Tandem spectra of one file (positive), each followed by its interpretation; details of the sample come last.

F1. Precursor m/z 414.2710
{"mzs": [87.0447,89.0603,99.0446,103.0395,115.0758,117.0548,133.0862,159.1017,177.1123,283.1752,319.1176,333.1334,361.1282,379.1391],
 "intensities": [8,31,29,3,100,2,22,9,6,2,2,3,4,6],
 "ion": ["C4H7O2+","C4H9O2+","C5H7O2+","","C6H11O2+","","C6H13O3+","C8H15O3+","C8H17O4+","","","","",""]}
ID: Ion C18H40NO9+, likely [M+NH4]+ of C18H36O9; structure open. RT = 201 s.
Ranked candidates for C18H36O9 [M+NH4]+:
- C=COCCOCCOCCOCCOCCOCCOCCOCCO, p=0.27
- none of these, p=0.73

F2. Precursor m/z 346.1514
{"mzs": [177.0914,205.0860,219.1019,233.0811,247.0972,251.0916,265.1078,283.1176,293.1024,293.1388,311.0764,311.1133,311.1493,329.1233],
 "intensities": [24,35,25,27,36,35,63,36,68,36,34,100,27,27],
 "ion": ["C11H13O2+","C12H13O3+","C13H15O3+","C13H13O4+","C14H15O4+","C13H15O5+","C14H17O5+","C14H19O6+","C15H17O6+","","","C15H19O7+","","C15H21O8+"]}
ID: Ion C15H24NO8+, likely [M+NH4]+ of C15H20O8; structure open. RT = 181 s

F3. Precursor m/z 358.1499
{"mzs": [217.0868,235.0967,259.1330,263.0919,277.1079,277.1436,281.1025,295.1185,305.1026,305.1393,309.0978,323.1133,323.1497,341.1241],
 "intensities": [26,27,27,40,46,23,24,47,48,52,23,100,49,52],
 "ion": ["C13H13O3+","C13H15O4+","","C14H15O5+","C15H17O5+","","C14H17O6+","C15H19O6+","C16H17O6+","","C15H17O7+","C16H19O7+","","C16H21O8+"]}
ID: Ion C16H24NO8+, likely [M+NH4]+ of C16H20O8; structure open. RT = 201 s

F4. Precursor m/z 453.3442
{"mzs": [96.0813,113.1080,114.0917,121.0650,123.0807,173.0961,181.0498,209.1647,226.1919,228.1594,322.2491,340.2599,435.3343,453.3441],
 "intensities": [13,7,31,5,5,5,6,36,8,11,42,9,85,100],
 "ion": ["C6H10N+","C6H13N2+","C6H12NO+","C8H9O+","C8H11O+","C12H13O+","C9H9O4+","","C12H24N3O+","","C18H32N3O2+","C18H34N3O3+","C24H43N4O3+","C24H45N4O4+ (precursor)"]}
ID: Composition C24H45N4O4+; not identified further. Likely class: Lactams. RT = 199 s

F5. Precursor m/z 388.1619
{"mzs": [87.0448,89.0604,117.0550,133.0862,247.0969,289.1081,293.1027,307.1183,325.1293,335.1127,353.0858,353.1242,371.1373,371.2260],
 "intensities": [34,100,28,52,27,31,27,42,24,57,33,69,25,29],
 "ion": ["C4H7O2+","C4H9O2+","C5H9O3+","C6H13O3+","C14H15O4+","C16H17O5+","C15H17O6+","C16H19O6+","C16H21O7+","C17H19O7+","","C17H21O8+","",""]}
ID: Ion C17H26NO9+, likely [M+NH4]+ of C17H22O9; structure open. RT = 185 s

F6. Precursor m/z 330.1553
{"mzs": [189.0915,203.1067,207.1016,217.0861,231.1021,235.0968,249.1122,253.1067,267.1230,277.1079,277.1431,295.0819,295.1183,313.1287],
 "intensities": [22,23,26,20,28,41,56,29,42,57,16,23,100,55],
 "ion": ["C12H13O2+","C13H15O2+","C12H15O3+","C13H13O3+","C14H15O3+","C13H15O4+","C14H17O4+","","C14H19O5+","C15H17O5+","","","C15H19O6+","C15H21O7+"]}
ID: Ion C15H24NO7+, likely [M+NH4]+ of C15H20O7; structure open. RT = 197 s

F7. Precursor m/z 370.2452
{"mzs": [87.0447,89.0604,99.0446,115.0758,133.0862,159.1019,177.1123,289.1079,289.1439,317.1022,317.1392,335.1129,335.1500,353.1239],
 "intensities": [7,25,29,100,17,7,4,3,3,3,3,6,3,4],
 "ion": ["C4H7O2+","C4H9O2+","C5H7O2+","C6H11O2+","C6H13O3+","C8H15O3+","C8H17O4+","","","","","","",""]}
ID: Ion C16H36NO8+, likely [M+NH4]+ of C16H32O8; structure open. RT = 197 s

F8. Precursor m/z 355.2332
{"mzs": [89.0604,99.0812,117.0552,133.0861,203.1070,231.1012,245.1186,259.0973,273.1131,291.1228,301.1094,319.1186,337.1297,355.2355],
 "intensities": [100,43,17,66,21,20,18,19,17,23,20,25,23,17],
 "ion": ["C4H9O2+","C6H11O+","C5H9O3+","C6H13O3+","","","","","","","","","","C16H35O8+ (precursor)"]}
ID: Ion C16H35O8+, likely [M+H]+ of C16H34O8; structure open. RT = 191 s

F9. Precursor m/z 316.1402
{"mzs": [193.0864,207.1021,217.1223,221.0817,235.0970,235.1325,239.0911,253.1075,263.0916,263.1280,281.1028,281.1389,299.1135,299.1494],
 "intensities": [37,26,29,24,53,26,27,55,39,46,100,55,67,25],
 "ion": ["C11H13O3+","C12H15O3+","","C12H13O4+","C13H15O4+","","","C13H17O5+","C14H15O5+","","C14H17O6+","","C14H19O7+",""]}
ID: Ion C14H22NO7+, likely [M+NH4]+ of C14H18O7; structure open. RT = 194 s

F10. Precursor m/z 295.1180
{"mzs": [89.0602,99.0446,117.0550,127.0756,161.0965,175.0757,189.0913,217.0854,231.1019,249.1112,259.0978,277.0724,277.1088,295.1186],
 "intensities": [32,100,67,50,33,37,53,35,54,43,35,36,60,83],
 "ion": ["C4H9O2+","C5H7O2+","C5H9O3+","C7H11O2+","C11H13O+","C11H11O2+","C12H13O2+","","C14H15O3+","","C15H15O4+","","C15H17O5+","C15H19O6+ (precursor)"]}
ID: Composition C15H19O6+; not identified further. RT = 183 s

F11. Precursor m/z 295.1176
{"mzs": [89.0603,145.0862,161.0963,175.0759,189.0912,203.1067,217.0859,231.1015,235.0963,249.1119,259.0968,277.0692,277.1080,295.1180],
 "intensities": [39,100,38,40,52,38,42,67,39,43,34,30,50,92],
 "ion": ["C4H9O2+","C7H13O3+","C11H13O+","C11H11O2+","C12H13O2+","C13H15O2+","C13H13O3+","C14H15O3+","","","C15H15O4+","","C15H17O5+","C15H19O6+ (precursor)"]}
ID: Composition C15H19O6+; not identified further. RT = 191 s

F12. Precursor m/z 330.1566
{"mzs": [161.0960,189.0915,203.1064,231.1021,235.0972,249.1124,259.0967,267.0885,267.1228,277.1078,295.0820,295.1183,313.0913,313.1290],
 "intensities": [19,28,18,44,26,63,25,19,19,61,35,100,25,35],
 "ion": ["C11H13O+","C12H13O2+","","C14H15O3+","C13H15O4+","C14H17O4+","C15H15O4+","C13H15O6+","C14H19O5+","C15H17O5+","","C15H19O6+","","C15H21O7+"]}
ID: Ion C15H24NO7+, likely [M+NH4]+ of C15H20O7; structure open. RT = 180 s

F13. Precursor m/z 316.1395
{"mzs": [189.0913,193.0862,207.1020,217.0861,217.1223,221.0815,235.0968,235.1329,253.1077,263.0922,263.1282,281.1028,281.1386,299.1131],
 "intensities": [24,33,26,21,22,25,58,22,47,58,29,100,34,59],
 "ion": ["C12H13O2+","C11H13O3+","C12H15O3+","C13H13O3+","","C12H13O4+","C13H15O4+","","C13H17O5+","C14H15O5+","","C14H17O6+","","C14H19O7+"]}
ID: Ion C14H22NO7+, likely [M+NH4]+ of C14H18O7; structure open. RT = 184 s

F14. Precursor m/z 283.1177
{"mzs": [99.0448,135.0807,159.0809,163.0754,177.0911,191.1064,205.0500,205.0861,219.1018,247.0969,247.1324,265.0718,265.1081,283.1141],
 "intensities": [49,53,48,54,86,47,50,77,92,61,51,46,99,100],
 "ion": ["C5H7O2+","C9H11O+","C11H11O+","C10H11O2+","C11H13O2+","","C11H9O4+","C12H13O3+","C13H15O3+","C14H15O4+","","","C14H17O5+",""]}
ID: Composition C14H19O6+; not identified further. RT = 179 s

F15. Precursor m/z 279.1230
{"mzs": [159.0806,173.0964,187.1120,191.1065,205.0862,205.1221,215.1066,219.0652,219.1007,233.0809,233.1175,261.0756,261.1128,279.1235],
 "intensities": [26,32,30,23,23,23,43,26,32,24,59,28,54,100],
 "ion": ["C11H11O+","C12H13O+","C13H15O+","","C12H13O3+","","C14H15O2+","C12H11O4+","","C13H13O4+","C14H17O3+","","C15H17O4+","C15H19O5+ (precursor)"]}
ID: Composition C15H19O5+; not identified further. RT = 207 s

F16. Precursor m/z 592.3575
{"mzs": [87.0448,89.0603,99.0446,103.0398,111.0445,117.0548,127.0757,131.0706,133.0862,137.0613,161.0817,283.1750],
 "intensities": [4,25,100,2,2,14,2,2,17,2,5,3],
 "ion": ["C4H7O2+","C4H9O2+","C5H7O2+","","","C5H9O3+","","","C6H13O3+","","C7H13O4+",""]}
ID: Ion C25H54NO14+, likely [M+NH4]+ of C25H50O14; structure open. Likely class: Carboxylic acids and derivatives. RT = 202 s.
Ranked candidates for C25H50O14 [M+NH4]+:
- O=C(O)CCOCCOCCOCCOCCOCCOCCOCCOCCOCCOCCOCCO, p=0.09
- COC(=O)COCCOCCOCCOCCOCCOCCOCCOCCOCCOCCOCCO, p=0.04
- O=C(CCOCCOCCOCCOCCOCCOCCO)OCCOCCOCCOCCOCCO (in silico), p=0.03
- none of these, p=0.84

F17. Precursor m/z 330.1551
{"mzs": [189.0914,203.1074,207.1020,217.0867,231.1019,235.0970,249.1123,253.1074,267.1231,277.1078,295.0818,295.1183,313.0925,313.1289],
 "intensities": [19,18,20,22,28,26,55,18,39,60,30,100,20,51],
 "ion": ["C12H13O2+","C13H15O2+","C12H15O3+","C13H13O3+","C14H15O3+","C13H15O4+","C14H17O4+","C13H17O5+","C14H19O5+","C15H17O5+","","C15H19O6+","","C15H21O7+"]}
ID: Ion C15H24NO7+, likely [M+NH4]+ of C15H20O7; structure open. RT = 187 s

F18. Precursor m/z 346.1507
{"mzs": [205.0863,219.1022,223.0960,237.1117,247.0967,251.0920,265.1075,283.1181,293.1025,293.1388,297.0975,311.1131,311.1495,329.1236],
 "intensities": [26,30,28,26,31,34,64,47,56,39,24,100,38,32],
 "ion": ["C12H13O3+","C13H15O3+","","","C14H15O4+","C13H15O5+","C14H17O5+","C14H19O6+","C15H17O6+","","C14H17O7+","C15H19O7+","","C15H21O8+"]}
ID: Ion C15H24NO8+, likely [M+NH4]+ of C15H20O8; structure open. RT = 192 s

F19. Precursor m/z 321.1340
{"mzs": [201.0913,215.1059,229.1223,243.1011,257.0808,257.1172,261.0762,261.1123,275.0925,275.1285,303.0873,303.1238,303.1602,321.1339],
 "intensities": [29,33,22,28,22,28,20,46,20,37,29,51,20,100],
 "ion": ["C13H13O2+","","C15H17O2+","","C15H13O4+","C16H17O3+","C14H13O5+","C15H17O4+","C15H15O5+","C16H19O4+","","C17H19O5+","","C17H21O6+ (precursor)"]}
ID: Composition C17H21O6+; not identified further. RT = 205 s

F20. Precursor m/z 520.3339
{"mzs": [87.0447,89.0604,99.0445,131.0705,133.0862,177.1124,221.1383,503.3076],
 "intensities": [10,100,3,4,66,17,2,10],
 "ion": ["C4H7O2+","C4H9O2+","","C6H11O3+","C6H13O3+","C8H17O4+","C10H21O5+","C22H47O12+"]}
ID: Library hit: undecaethylene glycol; C22H46O12; [M+NH4]+; OCCOCCOCCOCCOCCOCCOCCOCCOCCOCCOCCO. Compound class: Organic oxygen compounds / Organooxygen compounds. RT = 192 s

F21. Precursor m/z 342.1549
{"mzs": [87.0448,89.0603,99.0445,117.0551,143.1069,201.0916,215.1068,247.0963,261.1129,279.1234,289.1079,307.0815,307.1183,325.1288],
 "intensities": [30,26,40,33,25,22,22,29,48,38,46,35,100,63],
 "ion": ["C4H7O2+","C4H9O2+","C5H7O2+","C5H9O3+","C8H15O2+","C13H13O2+","C14H15O2+","","C15H17O4+","C15H19O5+","C16H17O5+","","C16H19O6+","C16H21O7+"]}
ID: Ion C16H24NO7+, likely [M+NH4]+ of C16H20O7; structure open. RT = 195 s

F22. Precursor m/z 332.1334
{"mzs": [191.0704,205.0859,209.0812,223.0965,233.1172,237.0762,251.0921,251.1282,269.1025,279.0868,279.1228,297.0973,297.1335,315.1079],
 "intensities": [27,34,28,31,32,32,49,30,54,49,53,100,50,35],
 "ion": ["C11H11O3+","C12H13O3+","C11H13O4+","C12H15O4+","","C12H13O5+","C13H15O5+","","C13H17O6+","C14H15O6+","","C14H17O7+","","C14H19O8+"]}
ID: Ion C14H22NO8+, likely [M+NH4]+ of C14H18O8; structure open. RT = 180 s

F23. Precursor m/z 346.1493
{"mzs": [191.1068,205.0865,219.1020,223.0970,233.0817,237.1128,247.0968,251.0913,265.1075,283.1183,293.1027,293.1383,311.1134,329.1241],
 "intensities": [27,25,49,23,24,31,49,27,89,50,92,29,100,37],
 "ion": ["C12H15O2+","C12H13O3+","C13H15O3+","C12H15O4+","C13H13O4+","C13H17O4+","C14H15O4+","C13H15O5+","C14H17O5+","C14H19O6+","C15H17O6+","","C15H19O7+","C15H21O8+"]}
ID: Ion C15H24NO8+, likely [M+NH4]+ of C15H20O8; structure open. RT = 185 s

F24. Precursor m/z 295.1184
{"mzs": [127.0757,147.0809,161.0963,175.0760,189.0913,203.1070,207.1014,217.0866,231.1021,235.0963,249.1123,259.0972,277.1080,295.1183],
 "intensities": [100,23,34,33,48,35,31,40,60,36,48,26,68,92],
 "ion": ["C7H11O2+","C10H11O+","C11H13O+","C11H11O2+","C12H13O2+","C13H15O2+","","C13H13O3+","C14H15O3+","","C14H17O4+","C15H15O4+","C15H17O5+","C15H19O6+ (precursor)"]}
ID: Composition C15H19O6+; not identified further. RT = 197 s

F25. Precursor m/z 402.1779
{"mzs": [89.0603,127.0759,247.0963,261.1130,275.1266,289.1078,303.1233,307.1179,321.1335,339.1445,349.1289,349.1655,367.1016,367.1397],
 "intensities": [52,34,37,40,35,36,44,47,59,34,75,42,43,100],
 "ion": ["C4H9O2+","C7H11O2+","","C15H17O4+","","C16H17O5+","C17H19O5+","C16H19O6+","C17H21O6+","C17H23O7+","C18H21O7+","","","C18H23O8+"]}
ID: Ion C18H28NO9+, likely [M+NH4]+ of C18H24O9; structure open. RT = 206 s

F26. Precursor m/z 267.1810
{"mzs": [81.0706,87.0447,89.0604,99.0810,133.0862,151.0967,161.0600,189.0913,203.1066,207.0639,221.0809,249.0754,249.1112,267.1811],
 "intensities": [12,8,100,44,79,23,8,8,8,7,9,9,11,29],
 "ion": ["C6H9+","C4H7O2+","C4H9O2+","C6H11O+","C6H13O3+","C6H15O4+","","","","","","","","C12H27O6+ (precursor)"]}
ID: Ion C12H27O6+, likely [M+H]+ of C12H26O6; structure open. RT = 178 s

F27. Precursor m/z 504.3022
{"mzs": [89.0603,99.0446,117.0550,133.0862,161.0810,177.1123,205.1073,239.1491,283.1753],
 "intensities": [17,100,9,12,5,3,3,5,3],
 "ion": ["C4H9O2+","C5H7O2+","C5H9O3+","C6H13O3+","C7H13O4+","","","C10H23O6+",""]}
ID: Ion C21H46NO12+, likely [M+NH4]+ of C21H42O12; structure open. Likely class: Carboxylic acids and derivatives. RT = 193 s.
Ranked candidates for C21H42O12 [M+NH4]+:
- O=C(O)CCOCCOCCOCCOCCOCCOCCOCCOCCOCCO, p=0.26
- O=C(CCOCCOCCOCCOCCOCCOCCOCCOCCO)OCCO (in silico), p=0.07
- none of these, p=0.67

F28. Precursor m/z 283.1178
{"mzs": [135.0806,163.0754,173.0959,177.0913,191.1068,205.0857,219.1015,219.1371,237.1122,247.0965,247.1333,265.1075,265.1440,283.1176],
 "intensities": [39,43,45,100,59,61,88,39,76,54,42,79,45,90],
 "ion": ["C9H11O+","C10H11O2+","","C11H13O2+","C12H15O2+","","C13H15O3+","","C13H17O4+","C14H15O4+","","C14H17O5+","","C14H19O6+ (precursor)"]}
ID: Composition C14H19O6+; not identified further. RT = 195 s

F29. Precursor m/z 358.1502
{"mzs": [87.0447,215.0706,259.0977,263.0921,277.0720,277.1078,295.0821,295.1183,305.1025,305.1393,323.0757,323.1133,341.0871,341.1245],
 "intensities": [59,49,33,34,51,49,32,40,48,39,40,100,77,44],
 "ion": ["C4H7O2+","C13H11O3+","C15H15O4+","C14H15O5+","C14H13O6+","C15H17O5+","C14H15O7+","C15H19O6+","C16H17O6+","","","C16H19O7+","","C16H21O8+"]}
ID: Ion C16H24NO8+, likely [M+NH4]+ of C16H20O8; structure open. RT = 189 s

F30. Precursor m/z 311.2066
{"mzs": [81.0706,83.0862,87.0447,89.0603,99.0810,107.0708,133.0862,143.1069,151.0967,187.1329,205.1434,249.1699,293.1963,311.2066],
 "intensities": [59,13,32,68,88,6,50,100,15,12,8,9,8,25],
 "ion": ["C6H9+","C6H11+","C4H7O2+","C4H9O2+","C6H11O+","C4H11O3+","C6H13O3+","C8H15O2+","C6H15O4+","","C10H21O4+","C12H25O5+","C14H29O6+","C14H31O7+ (precursor)"]}
ID: Ion C14H31O7+, likely [M+H]+ of C14H30O7; structure open. RT = 191 s

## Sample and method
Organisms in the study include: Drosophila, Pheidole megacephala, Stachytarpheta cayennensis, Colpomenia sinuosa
Instrument: Q Exactive
Run details: material: seawater dissolved organic matter; latitude and longitude as deposited: 21.59 N, 157.95 W; extract: methanol (100%); method: C18 reverse phase, positive mode, Q Exactive
Data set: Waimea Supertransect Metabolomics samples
